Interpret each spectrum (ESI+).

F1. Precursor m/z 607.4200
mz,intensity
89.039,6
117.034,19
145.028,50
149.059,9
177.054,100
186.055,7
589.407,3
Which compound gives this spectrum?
Likely formula C35H58O8 ([M+H]+, ion C35H59O8+). Class: Cinnamic acids and derivatives. RT = 8.8 min.
Peak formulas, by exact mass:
  m/z 89.039 C7H5+
  m/z 117.034 C8H5O+
  m/z 145.028 C9H5O2+
  m/z 149.059 C9H9O2+
  m/z 177.054 C10H9O3+
Structure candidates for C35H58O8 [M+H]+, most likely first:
  COc1cc(C=CC(=O)OCCCCCCCCCCCCCCCCCCCCCC(=O)OCC(O)CO)ccc1O (in silico), p=19%
  other, p=81%

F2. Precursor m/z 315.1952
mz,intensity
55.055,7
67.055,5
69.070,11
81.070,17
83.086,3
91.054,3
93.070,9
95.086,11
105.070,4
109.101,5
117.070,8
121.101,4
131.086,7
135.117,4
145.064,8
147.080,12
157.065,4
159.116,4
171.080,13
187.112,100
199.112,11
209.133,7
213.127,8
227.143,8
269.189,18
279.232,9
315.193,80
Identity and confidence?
[M+H]+ of C20H26O3. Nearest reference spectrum 1,4a-dimethyl-9-oxo-7-propan-2-yl-3,4,10,10a-tetrahydro-2H-phenanthrene-1-carboxylic acid, CC(C)c1ccc2c(c1)C(=O)CC1C(C)(C(=O)O)CCCC21C; the fit is partial, so an isomer is as likely. Compound class: Lipids and lipid-like molecules > Prenol lipids. RT = 8.9 min.
Peak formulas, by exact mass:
  m/z 55.055 C4H7+
  m/z 67.055 C5H7+
  m/z 69.070 C5H9+
  m/z 81.070 C6H9+
  m/z 91.054 C7H7+
  m/z 93.070 C7H9+
  m/z 95.086 C7H11+
  m/z 105.070 C8H9+
  m/z 117.070 C9H9+ (loss of C11H18O3)
  m/z 131.086 C10H11+ (loss of C10H16O3)
  m/z 145.064 C10H9O+ (loss of C10H18O2)
  m/z 147.080 C10H11O+ (loss of C10H16O2)
  m/z 157.065 C11H9O+ (loss of C9H18O2)
  m/z 159.116 C12H15+ (loss of C8H12O3)
  m/z 171.080 C12H11O+ (loss of C8H16O2)
  m/z 187.112 C13H15O+ (loss of C7H12O2)
  m/z 199.112 C14H15O+ (loss of C6H12O2)
  m/z 209.133 C16H17+ (loss of C4H10O3)
  m/z 213.127 C15H17O+ (loss of C5H10O2)
  m/z 315.193 precursor

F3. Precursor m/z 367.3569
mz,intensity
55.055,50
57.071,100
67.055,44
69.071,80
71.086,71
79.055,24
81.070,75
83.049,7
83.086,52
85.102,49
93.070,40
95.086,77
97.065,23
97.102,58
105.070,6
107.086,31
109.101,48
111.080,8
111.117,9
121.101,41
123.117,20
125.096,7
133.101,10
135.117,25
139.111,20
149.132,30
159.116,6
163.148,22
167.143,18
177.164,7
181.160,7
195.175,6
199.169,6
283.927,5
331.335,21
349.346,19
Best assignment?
Level 3: related to FA 22:1, with +C2H4 (+28.0313 Da). Formula C24H46O2, [M+H]+. Most simply C2H4 more (chain two carbons longer, or two methyls), position undetermined. RT = 8.9 min.
Peak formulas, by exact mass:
  m/z 55.055 C4H7+
  m/z 57.071 C4H9+
  m/z 67.055 C5H7+
  m/z 69.071 C5H9+
  m/z 71.086 C5H11+
  m/z 79.055 C6H7+
  m/z 81.070 C6H9+
  m/z 83.049 C5H7O+
  m/z 83.086 C6H11+
  m/z 85.102 C6H13+
  m/z 93.070 C7H9+
  m/z 95.086 C7H11+
  m/z 97.065 C6H9O+
  m/z 97.102 C7H13+
  m/z 107.086 C8H11+
  m/z 109.101 C8H13+
  m/z 111.080 C7H11O+
  m/z 111.117 C8H15+
  m/z 121.101 C9H13+
  m/z 123.117 C9H15+
  m/z 125.096 C8H13O+
  m/z 135.117 C10H15+
  m/z 139.111 C9H15O+
  m/z 149.132 C11H17+
  m/z 163.148 C12H19+
  m/z 167.143 C11H19O+
  m/z 177.164 C13H21+ (loss of C11H26O2)
  m/z 331.335 C24H43+ (loss of 2 H2O)
  m/z 349.346 C24H45O+ (loss of H2O)

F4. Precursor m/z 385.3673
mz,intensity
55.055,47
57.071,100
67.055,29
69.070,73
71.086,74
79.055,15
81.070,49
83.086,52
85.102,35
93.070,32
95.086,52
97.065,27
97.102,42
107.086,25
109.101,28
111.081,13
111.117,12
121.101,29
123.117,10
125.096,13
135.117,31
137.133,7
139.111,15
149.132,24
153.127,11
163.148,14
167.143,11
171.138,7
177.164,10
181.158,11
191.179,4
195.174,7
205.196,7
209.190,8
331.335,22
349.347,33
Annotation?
Likely formula C24H48O3 ([M+H]+, ion C24H49O3+). Class: Fatty Acyls. RT = 8.9 min.
Peak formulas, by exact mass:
  m/z 55.055 C4H7+
  m/z 57.071 C4H9+
  m/z 67.055 C5H7+
  m/z 69.070 C5H9+
  m/z 71.086 C5H11+
  m/z 79.055 C6H7+
  m/z 81.070 C6H9+
  m/z 83.086 C6H11+
  m/z 85.102 C6H13+
  m/z 93.070 C7H9+
  m/z 95.086 C7H11+
  m/z 97.065 C6H9O+
  m/z 97.102 C7H13+
  m/z 107.086 C8H11+
  m/z 109.101 C8H13+
  m/z 111.081 C7H11O+
  m/z 111.117 C8H15+
  m/z 121.101 C9H13+
  m/z 123.117 C9H15+
  m/z 125.096 C8H13O+
  m/z 135.117 C10H15+
  m/z 137.133 C10H17+
  m/z 139.111 C9H15O+
  m/z 149.132 C11H17+
  m/z 153.127 C10H17O+
  m/z 163.148 C12H19+
  m/z 167.143 C11H19O+
  m/z 171.138 C10H19O2+
  m/z 177.164 C13H21+
  m/z 181.158 C12H21O+
  m/z 191.179 C14H23+ (loss of C10H26O3)
  m/z 195.174 C13H23O+ (loss of C11H26O2)
  m/z 205.196 C15H25+ (loss of C9H24O3)
  m/z 209.190 C14H25O+ (loss of C10H24O2)
  m/z 331.335 C24H43+ (loss of 3 H2O)
  m/z 349.347 C24H45O+ (loss of 2 H2O)

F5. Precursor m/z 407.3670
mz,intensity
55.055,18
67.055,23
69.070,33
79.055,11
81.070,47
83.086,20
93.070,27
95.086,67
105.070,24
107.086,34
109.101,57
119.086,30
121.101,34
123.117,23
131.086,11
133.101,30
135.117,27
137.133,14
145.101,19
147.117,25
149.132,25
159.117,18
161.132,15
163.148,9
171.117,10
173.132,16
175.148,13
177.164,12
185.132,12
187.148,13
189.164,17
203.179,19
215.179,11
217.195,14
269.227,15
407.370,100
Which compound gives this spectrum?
The ion is C30H47+. RT = 9.0 min.
Peak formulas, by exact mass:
  m/z 55.055 C4H7+
  m/z 67.055 C5H7+
  m/z 69.070 C5H9+
  m/z 79.055 C6H7+
  m/z 81.070 C6H9+
  m/z 83.086 C6H11+
  m/z 93.070 C7H9+
  m/z 95.086 C7H11+
  m/z 105.070 C8H9+
  m/z 107.086 C8H11+
  m/z 109.101 C8H13+
  m/z 119.086 C9H11+
  m/z 121.101 C9H13+
  m/z 123.117 C9H15+
  m/z 131.086 C10H11+
  m/z 133.101 C10H13+
  m/z 135.117 C10H15+
  m/z 137.133 C10H17+
  m/z 145.101 C11H13+
  m/z 147.117 C11H15+
  m/z 149.132 C11H17+
  m/z 159.117 C12H15+
  m/z 161.132 C12H17+
  m/z 163.148 C12H19+
  m/z 171.117 C13H15+
  m/z 173.132 C13H17+
  m/z 175.148 C13H19+
  m/z 177.164 C13H21+
  m/z 185.132 C14H17+
  m/z 187.148 C14H19+
  m/z 189.164 C14H21+
  m/z 203.179 C15H23+
  m/z 215.179 C16H23+ (loss of C14H24)
  m/z 217.195 C16H25+ (loss of C14H22)
  m/z 269.227 C20H29+ (loss of C10H18)
  m/z 407.370 precursor

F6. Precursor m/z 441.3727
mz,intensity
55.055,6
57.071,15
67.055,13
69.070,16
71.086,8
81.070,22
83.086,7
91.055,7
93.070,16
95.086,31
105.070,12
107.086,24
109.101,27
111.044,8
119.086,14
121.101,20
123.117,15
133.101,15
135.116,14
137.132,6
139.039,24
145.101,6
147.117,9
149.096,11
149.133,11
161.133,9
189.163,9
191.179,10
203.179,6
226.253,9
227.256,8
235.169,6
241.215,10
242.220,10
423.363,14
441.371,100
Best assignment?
Likely formula C30H48O2 ([M+H]+, ion C30H49O2+). Class: Prenol lipids. RT = 9.0 min.
Peak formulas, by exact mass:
  m/z 55.055 C4H7+
  m/z 57.071 C4H9+
  m/z 67.055 C5H7+
  m/z 69.070 C5H9+
  m/z 71.086 C5H11+
  m/z 81.070 C6H9+
  m/z 83.086 C6H11+
  m/z 91.055 C7H7+
  m/z 93.070 C7H9+
  m/z 95.086 C7H11+
  m/z 105.070 C8H9+
  m/z 107.086 C8H11+
  m/z 109.101 C8H13+
  m/z 111.044 C6H7O2+
  m/z 119.086 C9H11+
  m/z 121.101 C9H13+
  m/z 123.117 C9H15+
  m/z 133.101 C10H13+
  m/z 135.116 C10H15+
  m/z 137.132 C10H17+
  m/z 145.101 C11H13+
  m/z 147.117 C11H15+
  m/z 149.096 C10H13O+
  m/z 149.133 C11H17+
  m/z 161.133 C12H17+
  m/z 189.163 C14H21+
  m/z 191.179 C14H23+
  m/z 203.179 C15H23+
  m/z 235.169 C15H23O2+
  m/z 241.215 C15H29O2+
  m/z 423.363 C30H47O+ (loss of H2O)
  m/z 441.371 precursor
Structure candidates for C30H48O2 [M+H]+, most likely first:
  allobetulone, CC1(C)CCC23CCC4(C)C(CCC5C6(C)CCC(=O)C(C)(C)C6CCC54C)C2C1OC3, p=8%
  Canophyllal, CC1C(=O)CCC2C1(C)CCC1C2(C)CCC2(C)C3CC(C)(C)CCC3(C=O)CCC12C, p=6%
  other, p=86%

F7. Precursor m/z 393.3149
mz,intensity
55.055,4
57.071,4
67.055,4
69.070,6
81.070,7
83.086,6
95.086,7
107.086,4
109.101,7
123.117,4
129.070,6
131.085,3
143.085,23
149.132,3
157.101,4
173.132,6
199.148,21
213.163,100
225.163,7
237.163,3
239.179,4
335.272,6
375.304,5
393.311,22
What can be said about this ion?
The ion is C28H41O+. RT = 9.0 min.
Peak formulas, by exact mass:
  m/z 57.071 C4H9+
  m/z 69.070 C5H9+
  m/z 81.070 C6H9+
  m/z 83.086 C6H11+
  m/z 95.086 C7H11+
  m/z 107.086 C8H11+
  m/z 109.101 C8H13+
  m/z 129.070 C10H9+
  m/z 143.085 C11H11+
  m/z 173.132 C13H17+
  m/z 199.148 C15H19+ (loss of C13H22O)
  m/z 213.163 C16H21+ (loss of C12H20O)
  m/z 225.163 C17H21+ (loss of C11H20O)
  m/z 239.179 C18H23+ (loss of C10H18O)
  m/z 375.304 C28H39+ (loss of H2O)

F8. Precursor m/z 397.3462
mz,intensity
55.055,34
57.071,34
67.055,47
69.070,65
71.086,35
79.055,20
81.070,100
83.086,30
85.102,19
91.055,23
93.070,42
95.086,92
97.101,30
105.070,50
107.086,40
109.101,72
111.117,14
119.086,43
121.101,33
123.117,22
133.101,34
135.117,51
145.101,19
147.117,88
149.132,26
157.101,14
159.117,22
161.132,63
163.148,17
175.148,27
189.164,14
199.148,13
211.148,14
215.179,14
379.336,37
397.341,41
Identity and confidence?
The ion is C28H45O+. Class: Steroids and steroid derivatives. RT = 9.0 min.
Peak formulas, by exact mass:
  m/z 55.055 C4H7+
  m/z 57.071 C4H9+
  m/z 67.055 C5H7+
  m/z 69.070 C5H9+
  m/z 71.086 C5H11+
  m/z 79.055 C6H7+
  m/z 81.070 C6H9+
  m/z 83.086 C6H11+
  m/z 85.102 C6H13+
  m/z 91.055 C7H7+
  m/z 93.070 C7H9+
  m/z 95.086 C7H11+
  m/z 97.101 C7H13+
  m/z 105.070 C8H9+
  m/z 107.086 C8H11+
  m/z 109.101 C8H13+
  m/z 111.117 C8H15+
  m/z 119.086 C9H11+
  m/z 121.101 C9H13+
  m/z 123.117 C9H15+
  m/z 133.101 C10H13+
  m/z 135.117 C10H15+
  m/z 145.101 C11H13+
  m/z 147.117 C11H15+
  m/z 149.132 C11H17+
  m/z 157.101 C12H13+
  m/z 159.117 C12H15+
  m/z 161.132 C12H17+
  m/z 163.148 C12H19+
  m/z 175.148 C13H19+
  m/z 189.164 C14H21+
  m/z 199.148 C15H19+ (loss of C13H26O)
  m/z 211.148 C16H19+ (loss of C12H26O)
  m/z 215.179 C16H23+ (loss of C12H22O)
  m/z 379.336 C28H43+ (loss of H2O)

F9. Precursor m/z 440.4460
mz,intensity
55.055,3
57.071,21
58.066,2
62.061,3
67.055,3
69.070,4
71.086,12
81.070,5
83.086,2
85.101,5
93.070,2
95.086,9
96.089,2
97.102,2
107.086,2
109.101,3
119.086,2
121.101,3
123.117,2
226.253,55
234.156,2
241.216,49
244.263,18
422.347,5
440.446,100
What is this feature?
Likely formula C28H57NO2 ([M+H]+, ion C28H58NO2+). Class: Fatty Acyls. RT = 9.1 min.
Peak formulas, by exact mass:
  m/z 55.055 C4H7+
  m/z 57.071 C4H9+
  m/z 58.066 C3H8N+
  m/z 62.061 C2H8NO+
  m/z 67.055 C5H7+
  m/z 69.070 C5H9+
  m/z 71.086 C5H11+
  m/z 81.070 C6H9+
  m/z 83.086 C6H11+
  m/z 85.101 C6H13+
  m/z 93.070 C7H9+
  m/z 95.086 C7H11+
  m/z 109.101 C8H13+
  m/z 121.101 C9H13+
  m/z 226.253 C15H32N+
  m/z 241.216 C15H29O2+ (loss of C13H29N)
  m/z 244.263 C15H34NO+ (loss of C13H24O)
  m/z 440.446 precursor

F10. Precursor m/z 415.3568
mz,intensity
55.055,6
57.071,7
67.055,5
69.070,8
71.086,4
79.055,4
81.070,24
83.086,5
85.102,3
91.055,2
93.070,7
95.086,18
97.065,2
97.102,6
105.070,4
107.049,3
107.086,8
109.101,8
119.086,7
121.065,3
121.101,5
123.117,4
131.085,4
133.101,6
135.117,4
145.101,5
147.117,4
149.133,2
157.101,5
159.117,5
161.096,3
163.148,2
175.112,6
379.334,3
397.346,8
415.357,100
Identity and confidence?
The ion is C28H47O2+. Class: Steroids and steroid derivatives. RT = 9.1 min.
Peak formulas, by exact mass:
  m/z 55.055 C4H7+
  m/z 57.071 C4H9+
  m/z 67.055 C5H7+
  m/z 69.070 C5H9+
  m/z 71.086 C5H11+
  m/z 79.055 C6H7+
  m/z 81.070 C6H9+
  m/z 83.086 C6H11+
  m/z 85.102 C6H13+
  m/z 91.055 C7H7+
  m/z 93.070 C7H9+
  m/z 95.086 C7H11+
  m/z 97.065 C6H9O+
  m/z 97.102 C7H13+
  m/z 105.070 C8H9+
  m/z 107.049 C7H7O+
  m/z 107.086 C8H11+
  m/z 109.101 C8H13+
  m/z 119.086 C9H11+
  m/z 121.065 C8H9O+
  m/z 121.101 C9H13+
  m/z 123.117 C9H15+
  m/z 131.085 C10H11+
  m/z 133.101 C10H13+
  m/z 135.117 C10H15+
  m/z 145.101 C11H13+
  m/z 147.117 C11H15+
  m/z 149.133 C11H17+
  m/z 157.101 C12H13+
  m/z 159.117 C12H15+
  m/z 161.096 C11H13O+
  m/z 163.148 C12H19+
  m/z 175.112 C12H15O+
  m/z 397.346 C28H45O+ (loss of H2O)
  m/z 415.357 precursor

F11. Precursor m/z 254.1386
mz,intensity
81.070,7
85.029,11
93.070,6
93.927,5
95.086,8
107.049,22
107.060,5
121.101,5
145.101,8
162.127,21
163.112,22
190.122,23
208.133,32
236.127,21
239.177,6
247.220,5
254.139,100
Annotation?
The ion is C13H20NO4+. RT = 9.1 min.
Peak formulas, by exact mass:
  m/z 81.070 C6H9+ (loss of C7H11NO4)
  m/z 85.029 C4H5O2+ (loss of C9H15NO2)
  m/z 93.070 C7H9+ (loss of C6H11NO4)
  m/z 95.086 C7H11+ (loss of C6H9NO4)
  m/z 107.049 C7H7O+ (loss of C6H13NO3)
  m/z 121.101 C9H13+ (loss of C4H7NO4)
  m/z 145.101 C11H13+ (loss of C2H7NO4)
  m/z 162.127 C11H16N+ (loss of C2H4O4)
  m/z 163.112 C11H15O+ (loss of C2H5NO3)
  m/z 190.122 C12H16NO+ (loss of CH2O2 + H2O)
  m/z 208.133 C12H18NO2+ (loss of CH2O2)
  m/z 254.139 precursor

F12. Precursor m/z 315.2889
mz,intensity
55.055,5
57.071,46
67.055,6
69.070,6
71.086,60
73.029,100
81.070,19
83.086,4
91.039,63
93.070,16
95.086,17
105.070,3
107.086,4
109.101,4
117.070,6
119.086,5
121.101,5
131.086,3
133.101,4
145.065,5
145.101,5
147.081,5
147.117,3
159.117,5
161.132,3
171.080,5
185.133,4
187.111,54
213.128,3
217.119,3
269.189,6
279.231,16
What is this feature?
Likely formula C19H38O3 ([M+H]+, ion C19H39O3+). RT = 9.1 min.
Peak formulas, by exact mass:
  m/z 55.055 C4H7+
  m/z 57.071 C4H9+
  m/z 67.055 C5H7+
  m/z 69.070 C5H9+
  m/z 71.086 C5H11+
  m/z 73.029 C3H5O2+
  m/z 81.070 C6H9+
  m/z 83.086 C6H11+
  m/z 91.039 C3H7O3+
  m/z 93.070 C7H9+
  m/z 95.086 C7H11+
  m/z 107.086 C8H11+
  m/z 109.101 C8H13+
  m/z 119.086 C9H11+ (loss of C10H28O3)
  m/z 121.101 C9H13+ (loss of C10H26O3)
Structure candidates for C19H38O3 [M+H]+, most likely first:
  hexadecyl 3-hydroxypropanoate, CCCCCCCCCCCCCCCCOC(=O)CCO, p=20%
  hexadecyl 2-hydroxypropanoate, CCCCCCCCCCCCCCCCOC(=O)C(C)O, p=6%
  other, p=74%

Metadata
Mass spectrometer: Q Exactive Plus
Preparation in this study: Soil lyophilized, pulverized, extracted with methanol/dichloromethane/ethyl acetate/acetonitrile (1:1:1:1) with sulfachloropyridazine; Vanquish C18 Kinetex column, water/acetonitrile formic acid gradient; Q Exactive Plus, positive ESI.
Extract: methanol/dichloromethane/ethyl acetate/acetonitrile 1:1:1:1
Setting: city: Ladera Ranch
Material: backyard soil
State: CA
Method: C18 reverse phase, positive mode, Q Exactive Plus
Title: Universtiy of Oklahoma USA soils 2019
Tags: soil, citizen science
Accession: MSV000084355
